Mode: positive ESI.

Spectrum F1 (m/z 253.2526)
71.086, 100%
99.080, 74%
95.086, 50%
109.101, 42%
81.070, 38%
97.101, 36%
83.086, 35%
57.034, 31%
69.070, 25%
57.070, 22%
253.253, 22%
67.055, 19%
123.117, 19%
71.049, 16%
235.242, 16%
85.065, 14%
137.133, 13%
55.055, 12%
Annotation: Ion formula C17H33O+; adduct and structure open. Eluted at 419 s.
Peak assignments: 55.055 = C4H7+ (loss of C13H26O) | 57.034 = C3H5O+ (loss of C14H28) | 57.070 = C4H9+ (loss of C13H24O) | 67.055 = C5H7+ (loss of C12H26O) | 69.070 = C5H9+ (loss of C12H24O) | 71.049 = C4H7O+ (loss of C13H26) | 71.086 = C5H11+ (loss of C12H22O) | 81.070 = C6H9+ (loss of C11H24O) | 83.086 = C6H11+ (loss of C11H22O) | 85.065 = C5H9O+ (loss of C12H24) | 95.086 = C7H11+ (loss of C10H22O) | 97.101 = C7H13+ (loss of C10H20O) | 99.080 = C6H11O+ (loss of C11H22) | 109.101 = C8H13+ (loss of C9H20O) | 123.117 = C9H15+ (loss of C8H18O) | 137.133 = C10H17+ (loss of C7H16O) | 235.242 = C17H31+ (loss of H2O) | 253.253 = C17H33O+ precursor

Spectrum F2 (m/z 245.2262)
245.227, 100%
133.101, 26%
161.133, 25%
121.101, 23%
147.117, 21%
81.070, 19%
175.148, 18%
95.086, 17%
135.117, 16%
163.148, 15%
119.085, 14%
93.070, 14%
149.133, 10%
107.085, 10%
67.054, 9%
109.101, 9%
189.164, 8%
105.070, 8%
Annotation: Ion formula C18H29+; adduct and structure open. Eluted at 419 s.
Peak assignments: 67.054 = C5H7+ (loss of C13H22) | 81.070 = C6H9+ (loss of C12H20) | 93.070 = C7H9+ (loss of C11H20) | 95.086 = C7H11+ (loss of C11H18) | 105.070 = C8H9+ (loss of C10H20) | 107.085 = C8H11+ (loss of C10H18) | 109.101 = C8H13+ (loss of C10H16) | 119.085 = C9H11+ (loss of C9H18) | 121.101 = C9H13+ (loss of C9H16) | 133.101 = C10H13+ (loss of C8H16) | 135.117 = C10H15+ (loss of C8H14) | 147.117 = C11H15+ (loss of C7H14) | 149.133 = C11H17+ (loss of C7H12) | 161.133 = C12H17+ (loss of C6H12) | 163.148 = C12H19+ (loss of C6H10) | 175.148 = C13H19+ (loss of C5H10) | 189.164 = C14H21+ (loss of C4H8) | 245.227 = C18H29+ precursor

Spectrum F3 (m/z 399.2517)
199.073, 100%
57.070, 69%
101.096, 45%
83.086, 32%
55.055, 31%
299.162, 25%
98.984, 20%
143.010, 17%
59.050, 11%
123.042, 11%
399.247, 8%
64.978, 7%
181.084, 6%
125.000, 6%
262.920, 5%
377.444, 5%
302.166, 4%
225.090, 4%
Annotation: Tri(butoxyethyl)phosphate, CCCCOCCOP(=O)(OCCOCCCC)OCCOCCCC; C18H39O7P, [M+H]+. No standard was run. Class: Organic phosphoric acids and derivatives. Eluted at 389 s.
Peak assignments: 55.055 = C4H7+ | 57.070 = C4H9+ | 59.050 = C3H7O+ | 83.086 = C6H11+ | 98.984 = H4O4P+ | 101.096 = C6H13O+ | 125.000 = C2H6O4P+ | 143.010 = C2H8O5P+ | 199.073 = C6H16O5P+ | 299.162 = C12H28O6P+ (loss of C6H12O) | 399.247 = C18H40O7P+ precursor
Ranked candidates for C18H39O7P [M+H]+: Tri(butoxyethyl)phosphate, CCCCOCCOP(=O)(OCCOCCCC)OCCOCCCC: 97% | other: 3%

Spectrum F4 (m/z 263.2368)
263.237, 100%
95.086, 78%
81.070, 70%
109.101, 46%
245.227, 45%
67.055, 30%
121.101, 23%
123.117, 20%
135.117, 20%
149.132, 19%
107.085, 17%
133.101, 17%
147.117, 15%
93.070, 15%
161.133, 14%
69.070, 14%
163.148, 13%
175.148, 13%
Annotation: Ion formula C18H31O+; adduct and structure open. Class: Fatty Acyls. Eluted at 419 s.
Peak assignments: 67.055 = C5H7+ (loss of C13H24O) | 69.070 = C5H9+ (loss of C13H22O) | 81.070 = C6H9+ (loss of C12H22O) | 93.070 = C7H9+ (loss of C11H22O) | 95.086 = C7H11+ (loss of C11H20O) | 107.085 = C8H11+ (loss of C10H20O) | 109.101 = C8H13+ (loss of C10H18O) | 121.101 = C9H13+ (loss of C9H18O) | 123.117 = C9H15+ (loss of C9H16O) | 133.101 = C10H13+ (loss of C8H18O) | 135.117 = C10H15+ (loss of C8H16O) | 147.117 = C11H15+ (loss of C7H16O) | 149.132 = C11H17+ (loss of C7H14O) | 161.133 = C12H17+ (loss of C6H14O) | 163.148 = C12H19+ (loss of C6H12O) | 175.148 = C13H19+ (loss of C5H12O) | 245.227 = C18H29+ (loss of H2O) | 263.237 = C18H31O+ precursor

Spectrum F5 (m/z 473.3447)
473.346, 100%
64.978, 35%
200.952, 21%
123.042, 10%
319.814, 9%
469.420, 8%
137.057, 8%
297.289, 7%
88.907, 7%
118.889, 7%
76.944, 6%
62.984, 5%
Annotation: Not annotated. Eluted at 424 s.

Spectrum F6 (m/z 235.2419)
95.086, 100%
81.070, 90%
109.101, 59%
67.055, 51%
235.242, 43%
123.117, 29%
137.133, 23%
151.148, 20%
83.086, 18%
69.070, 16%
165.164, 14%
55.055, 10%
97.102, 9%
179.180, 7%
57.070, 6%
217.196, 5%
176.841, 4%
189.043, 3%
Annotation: Ion formula C17H31+; adduct and structure open. Eluted at 420 s.
Peak assignments: 55.055 = C4H7+ (loss of C13H24) | 57.070 = C4H9+ (loss of C13H22) | 67.055 = C5H7+ (loss of C12H24) | 69.070 = C5H9+ (loss of C12H22) | 81.070 = C6H9+ (loss of C11H22) | 83.086 = C6H11+ (loss of C11H20) | 95.086 = C7H11+ (loss of C10H20) | 97.102 = C7H13+ (loss of C10H18) | 109.101 = C8H13+ (loss of C9H18) | 123.117 = C9H15+ (loss of C8H16) | 137.133 = C10H17+ (loss of C7H14) | 151.148 = C11H19+ (loss of C6H12) | 165.164 = C12H21+ (loss of C5H10) | 179.180 = C13H23+ (loss of C4H8) | 235.242 = C17H31+ precursor

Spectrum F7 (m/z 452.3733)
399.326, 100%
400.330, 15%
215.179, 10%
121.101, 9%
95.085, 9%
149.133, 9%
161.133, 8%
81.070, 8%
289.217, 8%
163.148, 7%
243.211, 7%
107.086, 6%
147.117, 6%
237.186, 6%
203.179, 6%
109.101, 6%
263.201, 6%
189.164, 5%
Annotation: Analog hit: ChenoDeoxyCholic acid | CC(CCC(=O)O)C1CCC2C3C(O)CC4CC(O)CCC4(C)C3CCC12C | [M+NH4]+ | delta +42.0470 | +C3H6. That gives C27H46O4 ([M+NH4]+). The scaffold is a hypothesis. Eluted at 404 s.
Peak assignments: 81.070 = C6H9+ | 95.085 = C7H11+ | 107.086 = C8H11+ | 109.101 = C8H13+ | 121.101 = C9H13+ | 147.117 = C11H15+ | 149.133 = C11H17+ | 161.133 = C12H17+ | 163.148 = C12H19+ | 189.164 = C14H21+ | 203.179 = C15H23+ | 215.179 = C16H23+ | 237.186 = C15H25O2+ | 243.211 = C18H27+ | 263.201 = C17H27O2+ (loss of C10H23NO2) | 399.326 = C27H43O2+ (loss of 2 H2O + NH3)

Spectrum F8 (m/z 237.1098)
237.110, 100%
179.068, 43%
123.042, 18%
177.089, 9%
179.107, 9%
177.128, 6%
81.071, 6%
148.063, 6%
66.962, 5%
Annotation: Ion formula C11H18NaO4+; adduct and structure open. Eluted at 416 s.
Peak assignments: 81.071 = C6H9+ (loss of C5H9NaO4) | 123.042 = C5H8NaO2+ (loss of C6H10O2) | 177.089 = C9H14NaO2+ (loss of C2H4O2) | 179.068 = C8H12NaO3+ (loss of C3H6O) | 179.107 = C11H15O2+ (loss of H3NaO2) | 237.110 = C11H18NaO4+ precursor

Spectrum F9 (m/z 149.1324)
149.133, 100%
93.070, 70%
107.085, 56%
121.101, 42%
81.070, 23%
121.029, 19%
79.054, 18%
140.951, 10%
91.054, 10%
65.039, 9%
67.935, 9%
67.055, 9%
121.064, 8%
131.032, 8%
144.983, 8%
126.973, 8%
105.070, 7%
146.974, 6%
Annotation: Ion formula C11H17+; adduct and structure open. Eluted at 408 s.
Peak assignments: 65.039 = C5H5+ (loss of C6H12) | 67.055 = C5H7+ (loss of C6H10) | 79.054 = C6H7+ (loss of C5H10) | 81.070 = C6H9+ (loss of C5H8) | 91.054 = C7H7+ (loss of C4H10) | 93.070 = C7H9+ (loss of C4H8) | 105.070 = C8H9+ (loss of C3H8) | 107.085 = C8H11+ (loss of C3H6) | 121.101 = C9H13+ (loss of C2H4) | 149.133 = C11H17+ precursor

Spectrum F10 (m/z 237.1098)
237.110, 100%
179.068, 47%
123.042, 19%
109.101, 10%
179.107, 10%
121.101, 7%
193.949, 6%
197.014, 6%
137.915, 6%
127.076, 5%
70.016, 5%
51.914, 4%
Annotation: Ion formula C11H18NaO4+; adduct and structure open. Eluted at 446 s.
Peak assignments: 109.101 = C8H13+ (loss of C3H5NaO4) | 121.101 = C9H13+ (loss of C2H5NaO4) | 123.042 = C5H8NaO2+ (loss of C6H10O2) | 127.076 = C7H11O2+ (loss of C4H7NaO2) | 179.068 = C8H12NaO3+ (loss of C3H6O) | 179.107 = C11H15O2+ (loss of H3NaO2) | 237.110 = C11H18NaO4+ precursor

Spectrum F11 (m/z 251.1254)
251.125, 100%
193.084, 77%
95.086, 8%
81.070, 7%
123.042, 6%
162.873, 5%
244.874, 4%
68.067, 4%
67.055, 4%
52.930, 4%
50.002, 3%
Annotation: Ion formula C12H20NaO4+; adduct and structure open. Eluted at 400 s.
Peak assignments: 67.055 = C5H7+ (loss of C7H13NaO4) | 81.070 = C6H9+ (loss of C6H11NaO4) | 95.086 = C7H11+ (loss of C5H9NaO4) | 123.042 = C5H8NaO2+ (loss of C7H12O2) | 193.084 = C9H14NaO3+ (loss of C3H6O) | 251.125 = C12H20NaO4+ precursor

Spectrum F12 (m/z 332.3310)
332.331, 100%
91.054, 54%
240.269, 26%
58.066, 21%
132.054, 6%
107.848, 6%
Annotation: Ion formula C23H42N+; adduct and structure open. Class: Benzene and substituted derivatives. Eluted at 423 s.
Peak assignments: 58.066 = C3H8N+ | 91.054 = C7H7+ | 240.269 = C16H34N+ (loss of C7H8) | 332.331 = C23H42N+ precursor

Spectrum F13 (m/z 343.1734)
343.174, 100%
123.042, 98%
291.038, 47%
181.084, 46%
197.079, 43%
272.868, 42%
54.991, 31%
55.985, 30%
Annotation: Unknown. Eluted at 431 s.

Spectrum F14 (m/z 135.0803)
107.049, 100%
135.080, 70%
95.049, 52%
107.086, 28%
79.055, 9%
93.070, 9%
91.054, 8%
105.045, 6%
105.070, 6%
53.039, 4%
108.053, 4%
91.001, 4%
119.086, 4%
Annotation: Ion formula C9H11O+; adduct and structure open. Class: Phenol ethers. Eluted at 440 s.
Peak assignments: 79.055 = C6H7+ (loss of C3H4O) | 91.054 = C7H7+ (loss of C2H4O) | 93.070 = C7H9+ (loss of C2H2O) | 95.049 = C6H7O+ (loss of C3H4) | 105.070 = C8H9+ (loss of CH2O) | 107.049 = C7H7O+ (loss of C2H4) | 107.086 = C8H11+ (loss of CO) | 135.080 = C9H11O+ precursor

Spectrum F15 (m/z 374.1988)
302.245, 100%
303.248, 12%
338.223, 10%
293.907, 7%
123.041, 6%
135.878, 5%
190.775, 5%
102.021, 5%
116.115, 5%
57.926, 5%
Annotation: Unassigned. Eluted at 454 s.

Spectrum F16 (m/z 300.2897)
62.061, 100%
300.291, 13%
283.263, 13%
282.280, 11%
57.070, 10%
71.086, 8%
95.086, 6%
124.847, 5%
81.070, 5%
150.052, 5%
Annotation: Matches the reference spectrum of Palmitoylethanolamide. Formula C18H37NO2, ion [M+H]+, structure CCCCCCCCCCCCCCCC(=O)NCCO. The spectrum does not place double bonds or branches. (Organic acids and derivatives > Carboximidic acids and derivatives). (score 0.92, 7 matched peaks). Eluted at 434 s.
Peak assignments: 57.070 = C4H9+ | 62.061 = C2H8NO+ | 71.086 = C5H11+ | 81.070 = C6H9+ | 95.086 = C7H11+ | 282.280 = C18H36NO+ (loss of H2O) | 283.263 = C18H35O2+ (loss of NH3) | 300.291 = C18H38NO2+ precursor

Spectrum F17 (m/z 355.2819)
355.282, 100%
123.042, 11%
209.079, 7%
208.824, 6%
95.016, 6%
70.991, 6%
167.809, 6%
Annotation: No confident match or formula. Eluted at 442 s.

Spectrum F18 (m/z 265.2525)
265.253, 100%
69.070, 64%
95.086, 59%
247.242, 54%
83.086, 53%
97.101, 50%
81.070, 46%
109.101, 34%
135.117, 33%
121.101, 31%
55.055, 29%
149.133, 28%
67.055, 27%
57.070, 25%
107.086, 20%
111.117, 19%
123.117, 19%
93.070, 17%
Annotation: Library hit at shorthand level: FA 18:1 | C18H34O2 | [M+H-H2O]+. Class: fatty acid. Eluted at 407 s.
Peak assignments: 55.055 = C4H7+ | 57.070 = C4H9+ | 67.055 = C5H7+ (loss of C13H26O) | 69.070 = C5H9+ (loss of C13H24O) | 81.070 = C6H9+ (loss of C12H24O) | 83.086 = C6H11+ (loss of C12H22O) | 93.070 = C7H9+ (loss of C11H24O) | 95.086 = C7H11+ (loss of C11H22O) | 97.101 = C7H13+ (loss of C11H20O) | 107.086 = C8H11+ (loss of C10H22O) | 109.101 = C8H13+ (loss of C10H20O) | 111.117 = C8H15+ (loss of C10H18O) | 121.101 = C9H13+ (loss of C9H20O) | 123.117 = C9H15+ (loss of C9H18O) | 135.117 = C10H15+ (loss of C8H18O) | 149.133 = C11H17+ (loss of C7H16O) | 247.242 = C18H31+ (loss of H2O) | 265.253 = C18H33O+ precursor

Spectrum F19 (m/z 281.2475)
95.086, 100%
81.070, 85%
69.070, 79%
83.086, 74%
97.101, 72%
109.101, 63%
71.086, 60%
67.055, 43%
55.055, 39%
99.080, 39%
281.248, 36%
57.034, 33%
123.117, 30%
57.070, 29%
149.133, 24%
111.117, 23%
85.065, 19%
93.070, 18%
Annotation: Ion formula C18H33O2+; adduct and structure open. Class: Fatty Acyls. Eluted at 419 s.
Peak assignments: 55.055 = C4H7+ | 57.034 = C3H5O+ | 57.070 = C4H9+ | 67.055 = C5H7+ | 69.070 = C5H9+ | 71.086 = C5H11+ | 81.070 = C6H9+ | 83.086 = C6H11+ (loss of C12H22O2) | 85.065 = C5H9O+ (loss of C13H24O) | 93.070 = C7H9+ (loss of C11H24O2) | 95.086 = C7H11+ (loss of C11H22O2) | 97.101 = C7H13+ (loss of C11H20O2) | 99.080 = C6H11O+ (loss of C12H22O) | 109.101 = C8H13+ (loss of C10H20O2) | 111.117 = C8H15+ (loss of C10H18O2) | 123.117 = C9H15+ (loss of C9H18O2) | 149.133 = C11H17+ (loss of C7H16O2) | 281.248 = C18H33O2+ precursor

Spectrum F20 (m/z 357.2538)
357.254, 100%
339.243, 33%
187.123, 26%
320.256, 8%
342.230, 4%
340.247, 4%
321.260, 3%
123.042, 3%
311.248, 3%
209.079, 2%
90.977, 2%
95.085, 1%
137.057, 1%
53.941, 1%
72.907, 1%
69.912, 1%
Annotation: Ion formula C22H33N2O2+; adduct and structure open. Eluted at 395 s.
Peak assignments: 95.085 = C7H11+ | 187.123 = C12H15N2+ (loss of C10H18O2) | 311.248 = C21H31N2+ (loss of CH2O2) | 339.243 = C22H31N2O+ (loss of H2O) | 342.230 = C21H30N2O2+• | 357.254 = C22H33N2O2+ precursor

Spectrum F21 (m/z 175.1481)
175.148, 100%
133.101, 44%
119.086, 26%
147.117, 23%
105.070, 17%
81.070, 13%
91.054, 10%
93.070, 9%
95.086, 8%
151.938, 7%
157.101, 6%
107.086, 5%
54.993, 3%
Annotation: Ion formula C13H19+; adduct and structure open. Eluted at 420 s.
Peak assignments: 81.070 = C6H9+ (loss of C7H10) | 91.054 = C7H7+ (loss of C6H12) | 93.070 = C7H9+ (loss of C6H10) | 95.086 = C7H11+ (loss of C6H8) | 105.070 = C8H9+ (loss of C5H10) | 107.086 = C8H11+ (loss of C5H8) | 119.086 = C9H11+ (loss of C4H8) | 133.101 = C10H13+ (loss of C3H6) | 147.117 = C11H15+ (loss of C2H4) | 175.148 = C13H19+ precursor

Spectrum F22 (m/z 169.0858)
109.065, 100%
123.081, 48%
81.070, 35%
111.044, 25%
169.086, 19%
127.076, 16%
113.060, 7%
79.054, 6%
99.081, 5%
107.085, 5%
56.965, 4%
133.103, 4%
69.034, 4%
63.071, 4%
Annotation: Likely formula C9H12O3 ([M+H]+, ion C9H13O3+). Eluted at 394 s.
Peak assignments: 79.054 = C6H7+ (loss of C3H6O3) | 81.070 = C6H9+ (loss of C3H4O3) | 99.081 = C6H11O+ (loss of C3H2O2) | 107.085 = C8H11+ (loss of CH2O3) | 109.065 = C7H9O+ (loss of C2H4O2) | 111.044 = C6H7O2+ (loss of C3H6O) | 113.060 = C6H9O2+ (loss of C3H4O) | 123.081 = C8H11O+ (loss of CH2O2) | 127.076 = C7H11O2+ (loss of C2H2O) | 169.086 = C9H13O3+ precursor
Ranked candidates for C9H12O3 [M+H]+: 3-methyl-2-(3-oxobutyl)-2H-furan-5-one, CC(=O)CCC1OC(=O)C=C1C: 40% | 3,5-dimethyl-5-(2-oxopropyl)furan-2-one, CC(=O)CC1(C)C=C(C)C(=O)O1: 10% | CC(=O)CCC1=C(C)COC1=O (in silico): 5% | other: 45%

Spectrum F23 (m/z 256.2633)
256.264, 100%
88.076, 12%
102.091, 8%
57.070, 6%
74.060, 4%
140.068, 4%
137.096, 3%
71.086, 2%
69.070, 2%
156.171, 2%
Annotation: Formula C16H33NO, ion [M+H]+. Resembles Palmitamide (CCCCCCCCCCCCCCCC(N)=O) but not peak for peak; possibly an isomer. In shorthand, FA 16:0 amide. Chain isomers are possible. Compound class: Lipids and lipid-like molecules / Fatty Acyls. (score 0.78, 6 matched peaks). Eluted at 452 s.
Peak assignments: 57.070 = C4H9+ (loss of C12H25NO) | 69.070 = C5H9+ (loss of C11H25NO) | 71.086 = C5H11+ (loss of C11H23NO) | 74.060 = C3H8NO+ (loss of C13H26) | 88.076 = C4H10NO+ (loss of C12H24) | 102.091 = C5H12NO+ (loss of C11H22) | 256.264 = C16H34NO+ precursor

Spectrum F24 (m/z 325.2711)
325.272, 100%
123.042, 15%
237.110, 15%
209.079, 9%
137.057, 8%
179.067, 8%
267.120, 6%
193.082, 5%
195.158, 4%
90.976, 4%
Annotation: No annotation. Eluted at 398 s.

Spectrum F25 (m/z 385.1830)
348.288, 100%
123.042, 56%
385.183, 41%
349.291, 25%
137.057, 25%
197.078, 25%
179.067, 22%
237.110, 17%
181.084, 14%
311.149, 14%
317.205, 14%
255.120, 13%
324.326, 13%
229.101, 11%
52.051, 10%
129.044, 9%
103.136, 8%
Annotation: Unassigned. Eluted at 425 s.

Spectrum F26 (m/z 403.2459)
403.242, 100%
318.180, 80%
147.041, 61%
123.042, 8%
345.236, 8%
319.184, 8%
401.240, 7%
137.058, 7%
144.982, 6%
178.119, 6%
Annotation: Unknown. Eluted at 418 s.

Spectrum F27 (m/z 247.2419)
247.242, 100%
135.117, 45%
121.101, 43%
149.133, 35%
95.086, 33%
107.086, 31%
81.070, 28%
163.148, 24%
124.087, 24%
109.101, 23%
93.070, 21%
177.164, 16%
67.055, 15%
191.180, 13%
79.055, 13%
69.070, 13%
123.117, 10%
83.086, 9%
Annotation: Ion formula C18H31+; adduct and structure open. Eluted at 407 s.
Peak assignments: 67.055 = C5H7+ (loss of C13H24) | 69.070 = C5H9+ (loss of C13H22) | 79.055 = C6H7+ (loss of C12H24) | 81.070 = C6H9+ (loss of C12H22) | 83.086 = C6H11+ (loss of C12H20) | 93.070 = C7H9+ (loss of C11H22) | 95.086 = C7H11+ (loss of C11H20) | 107.086 = C8H11+ (loss of C10H20) | 109.101 = C8H13+ (loss of C10H18) | 121.101 = C9H13+ (loss of C9H18) | 123.117 = C9H15+ (loss of C9H16) | 135.117 = C10H15+ (loss of C8H16) | 149.133 = C11H17+ (loss of C7H14) | 163.148 = C12H19+ (loss of C6H12) | 177.164 = C13H21+ (loss of C5H10) | 191.180 = C14H23+ (loss of C4H8) | 247.242 = C18H31+ precursor

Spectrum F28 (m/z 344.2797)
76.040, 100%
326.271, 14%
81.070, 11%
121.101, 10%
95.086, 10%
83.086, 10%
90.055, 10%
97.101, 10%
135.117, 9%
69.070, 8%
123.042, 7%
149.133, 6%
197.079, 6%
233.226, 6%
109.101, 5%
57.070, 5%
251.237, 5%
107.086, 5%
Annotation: Ion formula C19H38NO4+; adduct and structure open. Class: Carboxylic acids and derivatives. Eluted at 404 s.
Peak assignments: 57.070 = C4H9+ | 69.070 = C5H9+ | 76.040 = C2H6NO2+ | 81.070 = C6H9+ | 83.086 = C6H11+ | 90.055 = C3H8NO2+ | 95.086 = C7H11+ | 97.101 = C7H13+ | 107.086 = C8H11+ | 109.101 = C8H13+ | 121.101 = C9H13+ | 135.117 = C10H15+ | 149.133 = C11H17+ (loss of C8H21NO4) | 233.226 = C17H29+ (loss of C2H9NO4) | 251.237 = C17H31O+ (loss of C2H7NO3)

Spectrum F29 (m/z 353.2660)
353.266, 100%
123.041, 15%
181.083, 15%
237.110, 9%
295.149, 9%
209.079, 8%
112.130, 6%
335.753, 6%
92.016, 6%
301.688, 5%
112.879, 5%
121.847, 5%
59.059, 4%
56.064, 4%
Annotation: No confident match or formula. Eluted at 411 s.

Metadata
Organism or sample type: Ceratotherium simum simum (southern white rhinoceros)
MS platform: Q Exactive
This injection: material: feces; method: C18 reverse phase, positive ESI, Q Exactive; extract: methanol-water (1:1); health: healthy; sex: female; setting: zoo; latitude and longitude as deposited: 32.88 N, 117.23 W
Project: SD Zoo - Rhino fecal samples 2019
Keywords: Rhino, fecal
Repository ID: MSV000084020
